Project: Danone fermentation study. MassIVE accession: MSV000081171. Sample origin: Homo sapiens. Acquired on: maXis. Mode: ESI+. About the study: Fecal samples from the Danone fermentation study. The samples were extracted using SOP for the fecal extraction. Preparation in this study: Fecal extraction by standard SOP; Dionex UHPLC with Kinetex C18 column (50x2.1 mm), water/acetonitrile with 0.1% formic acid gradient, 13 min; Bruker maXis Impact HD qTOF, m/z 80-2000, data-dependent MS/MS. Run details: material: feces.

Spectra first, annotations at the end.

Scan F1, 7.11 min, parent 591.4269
strong (>30%): 411.3626 [C29H47O+] 412.3662
medium (5-30%): 413.3724 429.3737 [C29H49O2+] 589.4297 591.4255 [precursor]
Scan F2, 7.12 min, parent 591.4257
strong (>30%): 411.3624 [C29H47O+]
medium (5-30%): 412.3658 429.3719 [C29H49O2+] 591.4255 [precursor]
weak (<5%): 413.3692
Scan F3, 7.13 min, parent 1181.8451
strong (>30%): 411.3620 [C29H47O+] 591.4261
medium (5-30%): 412.3642 429.3705 [C29H49O2+] 592.4272
Scan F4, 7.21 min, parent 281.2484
strong (>30%): 83.0855 [C6H11+] 97.1005 [C7H13+] 111.1175 [C8H15+] 123.1146 133.1014 [C10H13+] 245.2257 [C18H29+] 263.2377 [C18H31O+]
medium (5-30%): 81.0731 95.0871 107.0871 109.1030 113.0954 [C7H13O+] 115.0750 [C6H11O2+] 123.0844 137.1338 139.1107 [C9H15O+] 147.1124 151.1532 153.1271 [C10H17O+] 161.1326 163.1499 165.1240 167.1462 170.1248 175.1502 179.1354 179.1785 [C13H23+] 181.1557 183.1405 189.1584 193.1600 208.1652 225.1831 246.2294 264.2342 281.2482 [precursor]
Scan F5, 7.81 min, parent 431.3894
strong (>30%): 395.3690 [C29H47+] 413.3772 [C29H49O+] 414.3820
medium (5-30%): 85.1021 95.0669 95.0815 98.1007 109.1006 [C8H13+] 131.0858 [C10H11+] 133.1047 147.1188 159.1190 161.1353 163.1523 173.1335 175.1109 [C12H15O+] 177.1663 191.1427 [C13H19O+] 197.1379 199.1549 213.1686 215.1746 217.1899 229.2076 241.1944 254.2388 255.2250 302.2868 317.2000 389.0478 413.2468 413.3076 415.3837 429.1980 429.3695 431.3889 [precursor]
Scan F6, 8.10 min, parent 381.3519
strong (>30%): 381.3515 [precursor]
medium (5-30%): 81.0690 [C6H9+] 95.0858 [C7H11+] 105.0693 [C8H9+] 107.0858 [C8H11+] 133.1015 [C10H13+] 145.1006 [C11H13+] 147.1173 [C11H15+] 159.1167 [C12H15+]
weak (<5%): 83.0860 [C6H11+] 85.1016 [C6H13+] 93.0702 [C7H9+] 97.1010 [C7H13+] 109.1007 [C8H13+] 111.1187 119.0855 [C9H11+] 123.1165 [C9H15+] 125.1320 [C9H17+] 129.0713 131.0850 [C10H11+] 135.1150 137.1296 143.0879 149.1335 157.1042 160.1219 161.1277 173.1339 187.1508 189.1653 199.1473 [C15H19+] 221.2207 241.1908 261.2577 [C19H33+] 283.2395 287.2694
Scan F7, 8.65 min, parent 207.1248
strong (>30%): 165.1128 [C8H13N4+] 207.1244 [precursor]
medium (5-30%): 124.0866 [C6H10N3+] 148.0874 [C8H10N3+] 166.0991
weak (<5%): 83.0593 [C4H7N2+] 149.0878
Scan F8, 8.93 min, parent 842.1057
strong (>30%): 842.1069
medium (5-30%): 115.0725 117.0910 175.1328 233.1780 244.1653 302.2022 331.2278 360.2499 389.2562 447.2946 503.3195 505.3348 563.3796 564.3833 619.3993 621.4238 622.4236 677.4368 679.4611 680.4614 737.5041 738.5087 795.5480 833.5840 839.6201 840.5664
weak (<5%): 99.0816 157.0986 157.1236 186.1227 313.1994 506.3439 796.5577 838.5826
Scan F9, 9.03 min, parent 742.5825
strong (>30%): 117.0915 [C6H13O2+] 262.2534 [C18H32N+] 562.5154 [C36H68NO3+] 724.5692 [C42H78NO8+]
medium (5-30%): 87.0434 [C4H7O2+] 99.0794 [C6H11O+] 101.0956 [C6H13O+] 115.0743 [C6H11O2+] 137.1070 159.1421 173.1151 175.1314 227.1324 233.1752 [C12H25O4+] 247.2435 250.2528 [C17H32N+] 262.2246 263.2569 271.8806 280.2656 409.2735 483.2739 487.3125 532.5011 544.5076 [C36H66NO2+] 545.5134 [C33H69O5+] 563.3839 563.5264 580.5469 [C40H70NO+] 725.5847 726.5811 739.5941 740.5217 740.5716 740.8555
Scan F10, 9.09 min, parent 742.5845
strong (>30%): 262.2529 [C18H32N+] 562.5201 [C36H68NO3+] 724.5727 [C42H78NO8+]
medium (5-30%): 87.0455 99.0805 [C6H11O+] 101.0971 115.0759 [C6H11O2+] 117.0910 [C6H13O2+] 157.1250 175.1339 233.1771 250.2521 [C17H32N+] 263.2572 263.2962 280.2628 [C18H34NO+] 291.2114 [C22H27+] 349.2616 544.5172 546.5277 563.5303 725.5829 [C42H79NO8+•] 726.5779 739.5640
weak (<5%): 159.1348 166.1279 203.1279 [C10H19O4+] 245.2259 [C18H29+] 306.2802 [C20H36NO+] 337.1141 369.2497 412.3744 485.2926 533.5153 740.4988 740.5691 742.5927
Scan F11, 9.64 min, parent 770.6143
strong (>30%): 262.2528 [C18H32N+] 590.5480 [C38H72NO3+] 752.6022 [C44H82NO8+]
medium (5-30%): 87.0454 117.0890 175.1333 [C9H19O3+] 233.1758 [C15H23NO+•] 245.2238 250.2530 [C17H32N+] 263.2592 280.2650 447.2959 [C23H43O8+] 485.2923 572.5367 573.5493 [C38H71NO2+•] 591.5544 753.6122 [C44H83NO8+•] 754.6003 767.5964
weak (<5%): 101.0702 215.1586 328.3185 371.2390 563.3648 767.5432 768.5468
Scan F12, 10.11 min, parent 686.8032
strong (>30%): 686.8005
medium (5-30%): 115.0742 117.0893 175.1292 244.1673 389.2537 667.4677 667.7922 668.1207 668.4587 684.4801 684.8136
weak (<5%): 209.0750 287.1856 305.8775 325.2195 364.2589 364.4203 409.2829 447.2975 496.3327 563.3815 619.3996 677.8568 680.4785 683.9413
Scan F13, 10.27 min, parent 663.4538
strong (>30%): 383.1407 [C22H24O4P+] 439.2036 [C26H32O4P+] 495.2682 551.3273 [C34H48O4P+] 607.3900 [C38H56O4P+] 663.4524 [precursor]
medium (5-30%): 327.0775 [C18H16O4P+] 384.1476 [C22H25O4P+•] 440.2059 496.2710 552.3317 608.4006 [C38H57O4P+•]
weak (<5%): 251.0465 441.2109 609.3976
Scan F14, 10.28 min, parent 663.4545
strong (>30%): 439.2056 495.2667 [C30H40O4P+] 551.3317 663.4509 [precursor]
medium (5-30%): 251.0467 327.0785 328.0808 365.1405 383.1427 384.1460 [C22H25O4P+•] 440.2064 496.2711 552.3304 607.3870 [C38H56O4P+] 608.3945 661.5146
weak (<5%): 252.0454 497.2106 497.2691 607.3364 609.3983
Scan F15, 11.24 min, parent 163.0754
strong (>30%): 105.0339 [C7H5O+] 163.0759 [precursor]
medium (5-30%): 99.9520 106.0352 116.9613 123.0384 129.9748 139.9831 146.9519 147.0466 149.9711 155.9802

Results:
F1 (591.4269): C35H59O7+; most likely C35H58O7 as [M+H]+. No structure assigned.
Possible structures for C35H58O7 [M+H]+ (probability): CCC(CCC(C)C1CCC2C3C(=O)C=C4CC(OC5OC(CO)C(O)C(O)C5O)CCC4(C)C3CCC12C)C(C)C (47%); none of these (53%)
F2 (591.4257): C35H59O7+; most likely C35H58O7 as [M+H]+. No structure assigned.
Possible structures for C35H58O7 [M+H]+ (probability): CCC(CCC(C)C1CCC2C3C(=O)C=C4CC(OC5OC(CO)C(O)C(O)C5O)CCC4(C)C3CCC12C)C(C)C (47%); none of these (53%)
F3 (1181.8451): Composition C70H117O14+; not identified further. Likely class: Steroids and steroid derivatives.
Possible structures for C35H58O7 [2M+H]+ (probability): CCC(CCC(C)C1CCC2C3C(=O)C=C4CC(OC5OC(CO)C(O)C(O)C5O)CCC4(C)C3CCC12C)C(C)C (30%); none of these (70%)
F4 (281.2484): Composition C18H33O2+; not identified further. Likely class: Fatty Acyls.
F5 (431.3894): Composition C29H51O2+; not identified further.
F6 (381.3519): Composition C28H45+; not identified further. Likely class: Steroids and steroid derivatives.
F7 (207.1248): Composition C10H15N4O+; not identified further.
F8 (842.1057): Unknown.
F9 (742.5825): C42H80NO9+; most likely C42H79NO9 as [M+H]+. No structure assigned. Likely class: Sphingolipids.
F10 (742.5845): C42H80NO9+; most likely C42H79NO9 as [M+H]+. No structure assigned. Likely class: Sphingolipids.
F11 (770.6143): C44H84NO9+; most likely C44H83NO9 as [M+H]+. No structure assigned. Likely class: Sphingolipids.
F12 (686.8032): Not annotated.
F13 (663.4538): Level 2: Tris(2,4-di-tert-butylphenyl)phosphate | C42H63O4P | [M+H]+ | c1cc(C(C)(C)C)cc(C(C)(C)C)c1OP(=O)(Oc1ccc(C(C)(C)C)cc1C(C)(C)C)Oc1ccc(C(C)(C)C)cc1C(C)(C)C. Compound class: Organic acids and derivatives / Organic phosphoric acids and derivatives.
F14 (663.4545): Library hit: Tris(2,4-di-tert-butylphenyl)phosphate; C42H63O4P; [M+H]+; CC(C)(C)c1ccc(OP(=O)(Oc2ccc(C(C)(C)C)cc2C(C)(C)C)Oc2ccc(C(C)(C)C)cc2C(C)(C)C)c(C(C)(C)C)c1. Stereochemistry is not determined. Compound class: Organic acids and derivatives / Organic phosphoric acids and derivatives.
F15 (163.0754): C10H11O2+; most likely C10H10O2 as [M+H]+. No structure assigned.
Possible structures for C10H10O2 [M+H]+ (probability): Benzoylacetone, CC(=O)CC(=O)c1ccccc1 (30%); 1-(7-methoxycyclohepta-1,3,4,6-tetraen-1-yl)ethanone, COC1=CC=C=CC=C1C(C)=O (12%); Allyl benzoate, C=CCOC(=O)c1ccccc1 (10%); none of these (48%)
